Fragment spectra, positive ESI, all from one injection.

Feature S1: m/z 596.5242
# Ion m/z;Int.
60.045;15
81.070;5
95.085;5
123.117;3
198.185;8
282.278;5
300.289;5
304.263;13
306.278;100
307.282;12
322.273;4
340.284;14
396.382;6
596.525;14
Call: Composition C36H70NO5+; not identified further. Retention 537 s.
Assigned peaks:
  60.045 = C2H6NO+
  81.070 = C6H9+
  95.085 = C7H11+
  198.185 = C12H24NO+
  282.278 = C18H36NO+
  300.289 = C18H38NO2+
  304.263 = C20H34NO+
  306.278 = C20H36NO+
  322.273 = C20H36NO2+
  340.284 = C20H38NO3+
  396.382 = C25H50NO2+
  596.525 = C36H70NO5+ (precursor)

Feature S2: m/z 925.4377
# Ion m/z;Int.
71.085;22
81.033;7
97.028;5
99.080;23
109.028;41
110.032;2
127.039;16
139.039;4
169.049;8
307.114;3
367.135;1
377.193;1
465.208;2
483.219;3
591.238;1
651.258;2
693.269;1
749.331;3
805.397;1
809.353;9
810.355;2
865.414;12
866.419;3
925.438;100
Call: C44H70NaO19+; most likely C44H70O19 as [M+Na]+. No structure assigned. Retention 536 s.
Assigned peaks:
  71.085 = C5H11+
  81.033 = C5H5O+
  97.028 = C5H5O2+
  99.080 = C6H11O+
  109.028 = C6H5O2+
  127.039 = C6H7O3+
  139.039 = C7H7O3+
  169.049 = C8H9O4+
  307.114 = C14H20NaO6+
  465.208 = C22H34NaO9+
  483.219 = C22H36NaO10+
  809.353 = C38H58NaO17+ loss of C6H12O2
  925.438 = C44H70NaO19+ (precursor)

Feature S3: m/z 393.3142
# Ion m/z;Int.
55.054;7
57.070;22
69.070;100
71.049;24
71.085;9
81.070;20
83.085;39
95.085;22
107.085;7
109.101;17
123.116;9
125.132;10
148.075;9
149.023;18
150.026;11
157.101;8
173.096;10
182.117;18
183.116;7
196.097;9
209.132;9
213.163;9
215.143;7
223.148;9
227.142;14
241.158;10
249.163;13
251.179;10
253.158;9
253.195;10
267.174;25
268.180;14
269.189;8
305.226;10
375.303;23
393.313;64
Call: Composition C28H41O+; not identified further. Likely class: Steroids and steroid derivatives. Retention 552 s.
Assigned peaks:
  55.054 = C4H7+
  57.070 = C4H9+
  69.070 = C5H9+
  71.049 = C4H7O+
  71.085 = C5H11+
  81.070 = C6H9+
  83.085 = C6H11+
  95.085 = C7H11+
  107.085 = C8H11+
  109.101 = C8H13+
  123.116 = C9H15+
  125.132 = C9H17+
  157.101 = C12H13+
  173.096 = C12H13O+
  183.116 = C14H15+
  209.132 = C16H17+ loss of C12H24O
  213.163 = C16H21+ loss of C12H20O
  215.143 = C15H19O+ loss of C13H22
  223.148 = C17H19+ loss of C11H22O
  227.142 = C16H19O+ loss of C12H22
  241.158 = C17H21O+ loss of C11H20
  249.163 = C19H21+ loss of C9H20O
  251.179 = C19H23+ loss of C9H18O
  253.158 = C18H21O+ loss of C10H20
  253.195 = C19H25+ loss of C9H16O
  267.174 = C19H23O+ loss of C9H18
  269.189 = C19H25O+ loss of C9H16
  305.226 = C23H29+ loss of C5H12O
  375.303 = C28H39+ loss of H2O
  393.313 = C28H41O+ (precursor)

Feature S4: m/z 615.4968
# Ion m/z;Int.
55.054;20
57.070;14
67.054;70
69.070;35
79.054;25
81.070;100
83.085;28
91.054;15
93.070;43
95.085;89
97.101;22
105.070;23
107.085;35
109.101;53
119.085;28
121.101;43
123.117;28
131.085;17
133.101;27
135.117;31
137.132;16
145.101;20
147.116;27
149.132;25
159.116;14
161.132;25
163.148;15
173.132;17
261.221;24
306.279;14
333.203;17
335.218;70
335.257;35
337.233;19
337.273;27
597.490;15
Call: C39H67O5+; most likely C39H66O5 as [M+H]+. No structure assigned. Likely class: Glycerolipids. Retention 549 s.
Assigned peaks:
  55.054 = C4H7+
  57.070 = C4H9+
  67.054 = C5H7+
  69.070 = C5H9+
  79.054 = C6H7+
  81.070 = C6H9+
  83.085 = C6H11+
  91.054 = C7H7+
  93.070 = C7H9+
  95.085 = C7H11+
  97.101 = C7H13+
  105.070 = C8H9+
  107.085 = C8H11+
  109.101 = C8H13+
  119.085 = C9H11+
  123.117 = C9H15+
  131.085 = C10H11+
  133.101 = C10H13+
  135.117 = C10H15+
  137.132 = C10H17+
  145.101 = C11H13+
  147.116 = C11H15+
  149.132 = C11H17+
  159.116 = C12H15+
  161.132 = C12H17+
  163.148 = C12H19+
  173.132 = C13H17+
  261.221 = C18H29O+
  335.257 = C21H35O3+
  337.273 = C21H37O3+

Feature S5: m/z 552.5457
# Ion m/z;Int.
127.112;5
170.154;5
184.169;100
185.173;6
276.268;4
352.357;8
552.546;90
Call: C34H70N3O2+; most likely C34H69N3O2 as [M+H]+. No structure assigned. Likely class: Fatty Acyls. Retention 531 s.
Assigned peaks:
  127.112 = C8H15O+
  170.154 = C10H20NO+
  184.169 = C11H22NO+
  352.357 = C23H46NO+
  552.546 = C34H70N3O2+ (precursor)

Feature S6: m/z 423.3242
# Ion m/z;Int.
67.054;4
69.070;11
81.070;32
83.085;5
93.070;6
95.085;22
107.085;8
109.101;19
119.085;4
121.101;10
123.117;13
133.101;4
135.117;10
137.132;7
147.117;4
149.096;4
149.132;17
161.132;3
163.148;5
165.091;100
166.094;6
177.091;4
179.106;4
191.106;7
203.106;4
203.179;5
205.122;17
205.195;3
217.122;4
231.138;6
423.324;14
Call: Composition C29H43O2+; not identified further. Likely class: Prenol lipids. Retention 544 s.
Possible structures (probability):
  Vatiquinone, CC(C)=CCCC(C)=CCCC(C)=CCCC(C)(O)CCC1=C(C)C(=O)C(C)=C(C)C1=O as [M+H-H2O]+ 0.30
  CC(C)=CCCC(C)=CC=CC(C)=CCCC1(C)CCc2c(C)c(O)c(C)c(C)c2O1 as [M+H]+ 0.10
  none of these 0.60
Assigned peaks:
  67.054 = C5H7+
  69.070 = C5H9+
  81.070 = C6H9+
  83.085 = C6H11+
  93.070 = C7H9+
  95.085 = C7H11+
  107.085 = C8H11+
  109.101 = C8H13+
  123.117 = C9H15+
  135.117 = C10H15+
  137.132 = C10H17+
  149.096 = C10H13O+
  149.132 = C11H17+
  163.148 = C12H19+
  165.091 = C10H13O2+
  191.106 = C12H15O2+
  203.179 = C15H23+
  205.122 = C13H17O2+
  231.138 = C15H19O2+ loss of C14H24
  423.324 = C29H43O2+ (precursor)

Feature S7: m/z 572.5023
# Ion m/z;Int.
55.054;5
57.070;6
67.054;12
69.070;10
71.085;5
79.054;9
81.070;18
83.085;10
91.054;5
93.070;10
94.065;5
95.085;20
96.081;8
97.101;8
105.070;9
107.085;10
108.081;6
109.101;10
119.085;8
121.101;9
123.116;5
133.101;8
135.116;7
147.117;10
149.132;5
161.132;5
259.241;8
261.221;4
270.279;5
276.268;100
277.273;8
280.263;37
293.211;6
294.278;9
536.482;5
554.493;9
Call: Ion formula probably C37H66NO3+. Retention 551 s.
Assigned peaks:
  55.054 = C4H7+
  57.070 = C4H9+
  67.054 = C5H7+
  69.070 = C5H9+
  71.085 = C5H11+
  79.054 = C6H7+
  81.070 = C6H9+
  83.085 = C6H11+
  91.054 = C7H7+
  93.070 = C7H9+
  94.065 = C6H8N+
  95.085 = C7H11+
  96.081 = C6H10N+
  97.101 = C7H13+
  105.070 = C8H9+
  107.085 = C8H11+
  108.081 = C7H10N+
  109.101 = C8H13+
  119.085 = C9H11+
  123.116 = C9H15+
  133.101 = C10H13+
  135.116 = C10H15+
  147.117 = C11H15+
  149.132 = C11H17+
  161.132 = C12H17+
  259.241 = C19H31+
  261.221 = C18H29O+
  270.279 = C17H36NO+
  276.268 = C19H34N+
  280.263 = C18H34NO+
  293.211 = C18H29O3+
  294.278 = C19H36NO+
  536.482 = C37H62NO+ loss of 2 H2O
  554.493 = C37H64NO2+ loss of H2O

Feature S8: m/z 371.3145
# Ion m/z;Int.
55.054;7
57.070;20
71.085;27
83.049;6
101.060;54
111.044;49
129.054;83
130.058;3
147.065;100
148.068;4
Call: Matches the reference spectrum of Di(2-ethylhexyl) adipate. Formula C22H42O4, ion [M+H]+, structure CCCCC(CC)COC(=O)CCCCC(=O)OCC(CC)CCCC. Isomers are not excluded. (Fatty Acyls). Retention 553 s.
Assigned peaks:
  55.054 = C4H7+
  57.070 = C4H9+ (*CCCC)
  71.085 = C5H11+
  83.049 = C5H7O+
  101.060 = C5H9O2+
  111.044 = C6H7O2+
  129.054 = C6H9O3+
  147.065 = C6H11O4+

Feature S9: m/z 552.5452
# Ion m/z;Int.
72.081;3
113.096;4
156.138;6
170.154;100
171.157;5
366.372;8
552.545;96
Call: C34H70N3O2+; most likely C34H69N3O2 as [M+H]+. No structure assigned. Likely class: Fatty Acyls. Retention 553 s.
Possible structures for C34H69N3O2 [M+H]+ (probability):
  CCCCCCCCCCCCCCCCCCCC(=O)NCCCCNCCCNC(=O)CCCCCC (in silico) 0.12
  none of these 0.88
Assigned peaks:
  113.096 = C7H13O+
  156.138 = C9H18NO+
  170.154 = C10H20NO+
  366.372 = C24H48NO+ loss of C10H22N2O
  552.545 = C34H70N3O2+ (precursor)

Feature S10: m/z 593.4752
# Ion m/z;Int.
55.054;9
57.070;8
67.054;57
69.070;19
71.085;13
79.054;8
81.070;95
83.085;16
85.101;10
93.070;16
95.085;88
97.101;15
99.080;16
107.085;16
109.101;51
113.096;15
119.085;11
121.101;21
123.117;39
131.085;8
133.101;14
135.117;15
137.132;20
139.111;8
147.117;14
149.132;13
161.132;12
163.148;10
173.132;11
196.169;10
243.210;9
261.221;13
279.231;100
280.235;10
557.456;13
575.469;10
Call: Composition C36H65O6+; not identified further. Retention 532 s.
Assigned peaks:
  55.054 = C4H7+
  57.070 = C4H9+
  67.054 = C5H7+
  69.070 = C5H9+
  71.085 = C5H11+
  79.054 = C6H7+
  81.070 = C6H9+
  83.085 = C6H11+
  85.101 = C6H13+
  93.070 = C7H9+
  95.085 = C7H11+
  97.101 = C7H13+
  99.080 = C6H11O+
  107.085 = C8H11+
  109.101 = C8H13+
  113.096 = C7H13O+
  119.085 = C9H11+
  123.117 = C9H15+
  131.085 = C10H11+
  133.101 = C10H13+
  135.117 = C10H15+
  137.132 = C10H17+
  139.111 = C9H15O+
  147.117 = C11H15+
  149.132 = C11H17+
  161.132 = C12H17+
  163.148 = C12H19+
  173.132 = C13H17+
  243.210 = C18H27+
  261.221 = C18H29O+
  279.231 = C18H31O2+
  557.456 = C36H61O4+ loss of 2 H2O

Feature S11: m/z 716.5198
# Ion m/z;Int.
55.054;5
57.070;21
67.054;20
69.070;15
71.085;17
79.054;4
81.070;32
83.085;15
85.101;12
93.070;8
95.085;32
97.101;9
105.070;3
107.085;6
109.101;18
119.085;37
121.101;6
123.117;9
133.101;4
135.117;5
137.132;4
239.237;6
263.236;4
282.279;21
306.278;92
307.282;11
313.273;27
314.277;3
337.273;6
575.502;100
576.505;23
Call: PE 34:2, C39H74NO8P, [M+H]+; phosphatidylethanolamine by its class-specific fragments. Only the total of carbons and double bonds is known. Retention 562 s.
Assigned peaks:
  55.054 = C4H7+
  57.070 = C4H9+
  67.054 = C5H7+
  69.070 = C5H9+
  71.085 = C5H11+
  79.054 = C6H7+
  81.070 = C6H9+
  83.085 = C6H11+
  85.101 = C6H13+
  93.070 = C7H9+
  95.085 = C7H11+
  97.101 = C7H13+
  107.085 = C8H11+
  109.101 = C8H13+
  119.085 = C9H11+
  123.117 = C9H15+
  133.101 = C10H13+
  135.117 = C10H15+
  239.237 = C16H31O+
  282.279 = C18H36NO+
  306.278 = C20H36NO+
  313.273 = C19H37O3+
  337.273 = C21H37O3+
  575.502 = C37H67O4+ loss of C2H8NO4P

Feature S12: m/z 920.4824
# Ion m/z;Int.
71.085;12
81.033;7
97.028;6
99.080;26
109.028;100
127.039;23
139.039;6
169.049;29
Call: C44H74NO19+; most likely C44H70O19 as [M+NH4]+. No structure assigned. Likely class: Saccharolipids. Retention 536 s.
Assigned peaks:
  71.085 = C5H11+
  81.033 = C5H5O+
  97.028 = C5H5O2+
  99.080 = C6H11O+
  109.028 = C6H5O2+
  127.039 = C6H7O3+
  139.039 = C7H7O3+
  169.049 = C8H9O4+

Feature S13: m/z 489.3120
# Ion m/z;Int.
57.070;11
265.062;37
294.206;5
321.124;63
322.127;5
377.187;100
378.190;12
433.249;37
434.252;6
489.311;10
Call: C29H46O4P+; most likely C29H45O4P as [M+H]+. No structure assigned. Likely class: Organic phosphoric acids and derivatives. Retention 564 s.
Possible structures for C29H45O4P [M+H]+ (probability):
  bis(2,4-ditert-butylphenyl) methyl phosphate, COP(=O)(Oc1ccc(C(C)(C)C)cc1C(C)(C)C)Oc1ccc(C(C)(C)C)cc1C(C)(C)C 0.30
  Cc1cc(C(C)(C)C)c(OP(=O)(O)Oc2ccc(C(C)(C)C)cc2C(C)(C)C)c(C(C)(C)C)c1 (in silico) 0.08
  none of these 0.62
Assigned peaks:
  57.070 = C4H9+
  265.062 = C13H14O4P+
  321.124 = C17H22O4P+ loss of C12H24
  377.187 = C21H30O4P+ loss of C8H16
  433.249 = C25H38O4P+ loss of C4H8
  489.311 = C29H46O4P+ (precursor)

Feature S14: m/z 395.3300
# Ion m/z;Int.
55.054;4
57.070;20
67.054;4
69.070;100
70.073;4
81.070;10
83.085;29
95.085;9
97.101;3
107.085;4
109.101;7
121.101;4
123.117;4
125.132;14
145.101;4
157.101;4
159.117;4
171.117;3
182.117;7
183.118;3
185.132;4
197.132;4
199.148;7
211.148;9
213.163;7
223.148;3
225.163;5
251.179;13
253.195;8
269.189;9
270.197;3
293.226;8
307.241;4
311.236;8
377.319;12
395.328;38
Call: C28H43O+; most likely C28H42O as [M+H]+. No structure assigned. Likely class: Steroids and steroid derivatives. Retention 543 s.
Possible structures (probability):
  CC(C)C(C)C=CC(C)C1CC=C2C3=C(CCC21C)C1(C)CCC(O)CC1=CC3 as [M+H]+ 0.34
  Cerevisterol, CC(C)C(C)C=CC(C)C1CCC2C3=CC(O)C4(O)CC(O)CCC4(C)C3CCC21C as [M+H-2H2O]+ 0.14
  none of these 0.52
Assigned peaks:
  55.054 = C4H7+
  57.070 = C4H9+
  67.054 = C5H7+
  69.070 = C5H9+
  81.070 = C6H9+
  83.085 = C6H11+
  95.085 = C7H11+
  107.085 = C8H11+
  109.101 = C8H13+
  123.117 = C9H15+
  125.132 = C9H17+
  157.101 = C12H13+
  159.117 = C12H15+
  199.148 = C15H19+ loss of C13H24O
  211.148 = C16H19+ loss of C12H24O
  213.163 = C16H21+ loss of C12H22O
  225.163 = C17H21+ loss of C11H22O
  251.179 = C19H23+ loss of C9H20O
  253.195 = C19H25+ loss of C9H18O
  269.189 = C19H25O+ loss of C9H18
  293.226 = C22H29+ loss of C6H14O
  307.241 = C23H31+ loss of C5H12O
  311.236 = C22H31O+ loss of C6H12
  377.319 = C28H41+ loss of H2O
  395.328 = C28H43O+ (precursor)

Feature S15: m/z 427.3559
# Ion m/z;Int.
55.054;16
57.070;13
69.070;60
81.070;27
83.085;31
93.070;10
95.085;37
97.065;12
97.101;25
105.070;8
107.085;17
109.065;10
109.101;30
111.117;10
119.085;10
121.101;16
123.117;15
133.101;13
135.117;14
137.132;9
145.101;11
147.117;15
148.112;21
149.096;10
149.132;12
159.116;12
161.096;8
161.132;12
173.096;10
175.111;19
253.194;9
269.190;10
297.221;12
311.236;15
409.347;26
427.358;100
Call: C29H47O2+; most likely C29H46O2 as [M+H]+. No structure assigned. Likely class: Steroids and steroid derivatives. Retention 540 s.
Assigned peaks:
  55.054 = C4H7+
  57.070 = C4H9+
  69.070 = C5H9+
  81.070 = C6H9+
  83.085 = C6H11+
  93.070 = C7H9+
  95.085 = C7H11+
  97.065 = C6H9O+
  97.101 = C7H13+
  105.070 = C8H9+
  107.085 = C8H11+
  109.065 = C7H9O+
  109.101 = C8H13+
  111.117 = C8H15+
  119.085 = C9H11+
  123.117 = C9H15+
  133.101 = C10H13+
  135.117 = C10H15+
  137.132 = C10H17+
  145.101 = C11H13+
  147.117 = C11H15+
  149.096 = C10H13O+
  149.132 = C11H17+
  159.116 = C12H15+
  161.096 = C11H13O+
  161.132 = C12H17+
  173.096 = C12H13O+
  175.111 = C12H15O+
  253.194 = C19H25+ loss of C10H22O2
  269.190 = C19H25O+ loss of C10H22O
  297.221 = C21H29O+ loss of C8H18O
  311.236 = C22H31O+ loss of C7H16O
  409.347 = C29H45O+ loss of H2O
  427.358 = C29H47O2+ (precursor)

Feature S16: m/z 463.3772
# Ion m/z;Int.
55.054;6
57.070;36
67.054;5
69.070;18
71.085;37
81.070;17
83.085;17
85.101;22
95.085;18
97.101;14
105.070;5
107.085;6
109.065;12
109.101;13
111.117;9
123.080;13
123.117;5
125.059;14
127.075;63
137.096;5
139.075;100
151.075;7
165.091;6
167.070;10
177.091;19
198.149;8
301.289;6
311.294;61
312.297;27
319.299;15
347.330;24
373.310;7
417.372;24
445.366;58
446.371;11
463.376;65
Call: Composition C29H51O4+; not identified further. Retention 565 s.
Assigned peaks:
  55.054 = C4H7+
  57.070 = C4H9+
  67.054 = C5H7+
  69.070 = C5H9+
  71.085 = C5H11+
  81.070 = C6H9+
  83.085 = C6H11+
  85.101 = C6H13+
  95.085 = C7H11+
  97.101 = C7H13+
  105.070 = C8H9+
  107.085 = C8H11+
  109.065 = C7H9O+
  109.101 = C8H13+
  111.117 = C8H15+
  123.080 = C8H11O+
  123.117 = C9H15+
  125.059 = C7H9O2+
  127.075 = C7H11O2+
  137.096 = C9H13O+
  139.075 = C8H11O2+
  151.075 = C9H11O2+
  165.091 = C10H13O2+
  167.070 = C9H11O3+
  177.091 = C11H13O2+
  301.289 = C22H37+ loss of C7H14O4
  311.294 = C20H39O2+ loss of C9H12O2
  319.299 = C22H39O+ loss of C7H12O3
  347.330 = C24H43O+ loss of C5H8O3
  373.310 = C25H41O2+ loss of C4H10O2
  417.372 = C28H49O2+ loss of CH2O2
  445.366 = C29H49O3+ loss of H2O
  463.376 = C29H51O4+ (precursor)

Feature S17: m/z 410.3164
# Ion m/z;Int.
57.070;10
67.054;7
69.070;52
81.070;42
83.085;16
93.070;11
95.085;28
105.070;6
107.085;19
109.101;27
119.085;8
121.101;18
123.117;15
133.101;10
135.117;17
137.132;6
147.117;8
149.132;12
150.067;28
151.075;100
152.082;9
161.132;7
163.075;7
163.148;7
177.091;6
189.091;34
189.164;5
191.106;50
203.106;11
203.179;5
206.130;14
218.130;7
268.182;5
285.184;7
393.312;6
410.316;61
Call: Level 4: C28H42O2+. Retention 562 s.
Assigned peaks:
  57.070 = C4H9+
  67.054 = C5H7+
  69.070 = C5H9+
  81.070 = C6H9+
  83.085 = C6H11+
  93.070 = C7H9+
  95.085 = C7H11+
  105.070 = C8H9+
  107.085 = C8H11+
  109.101 = C8H13+
  119.085 = C9H11+
  123.117 = C9H15+
  133.101 = C10H13+
  135.117 = C10H15+
  137.132 = C10H17+
  147.117 = C11H15+
  149.132 = C11H17+
  150.067 = C9H10O2+•
  151.075 = C9H11O2+
  161.132 = C12H17+
  163.075 = C10H11O2+
  163.148 = C12H19+
  177.091 = C11H13O2+
  189.091 = C12H13O2+
  189.164 = C14H21+
  191.106 = C12H15O2+
  203.106 = C13H15O2+
  203.179 = C15H23+
  206.130 = C13H18O2+•
  285.184 = C19H25O2+ loss of C9H17
  410.316 = C28H42O2+ (precursor)

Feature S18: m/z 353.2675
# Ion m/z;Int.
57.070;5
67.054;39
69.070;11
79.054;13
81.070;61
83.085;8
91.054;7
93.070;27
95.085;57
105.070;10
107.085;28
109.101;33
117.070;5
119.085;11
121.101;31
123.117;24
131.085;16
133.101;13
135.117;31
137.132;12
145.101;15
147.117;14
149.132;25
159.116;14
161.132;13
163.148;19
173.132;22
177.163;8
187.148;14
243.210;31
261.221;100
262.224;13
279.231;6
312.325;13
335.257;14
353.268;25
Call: Composition C21H37O4+; not identified further. Likely class: Fatty Acyls. Retention 537 s.
Assigned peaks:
  57.070 = C4H9+
  67.054 = C5H7+
  69.070 = C5H9+
  79.054 = C6H7+
  81.070 = C6H9+
  83.085 = C6H11+
  91.054 = C7H7+
  93.070 = C7H9+
  95.085 = C7H11+
  105.070 = C8H9+
  107.085 = C8H11+
  109.101 = C8H13+
  117.070 = C9H9+
  119.085 = C9H11+
  123.117 = C9H15+
  131.085 = C10H11+
  133.101 = C10H13+
  135.117 = C10H15+
  137.132 = C10H17+
  145.101 = C11H13+
  147.117 = C11H15+
  149.132 = C11H17+
  159.116 = C12H15+ loss of C9H22O4
  161.132 = C12H17+ loss of C9H20O4
  163.148 = C12H19+ loss of C9H18O4
  173.132 = C13H17+ loss of C8H20O4
  177.163 = C13H21+ loss of C8H16O4
  187.148 = C14H19+ loss of C7H18O4
  243.210 = C18H27+ loss of C3H10O4
  261.221 = C18H29O+ loss of C3H8O3
  279.231 = C18H31O2+ loss of C3H6O2
  335.257 = C21H35O3+ loss of H2O
  353.268 = C21H37O4+ (precursor)

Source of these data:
Source: Alternaria
MS platform: Q Exactive
Method: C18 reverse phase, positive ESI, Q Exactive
Material: fungal culture extract
Extract: ethyl acetate
Time: 3 weeks
Data set: Chemical and Genetic Fungal Diversity
Accession: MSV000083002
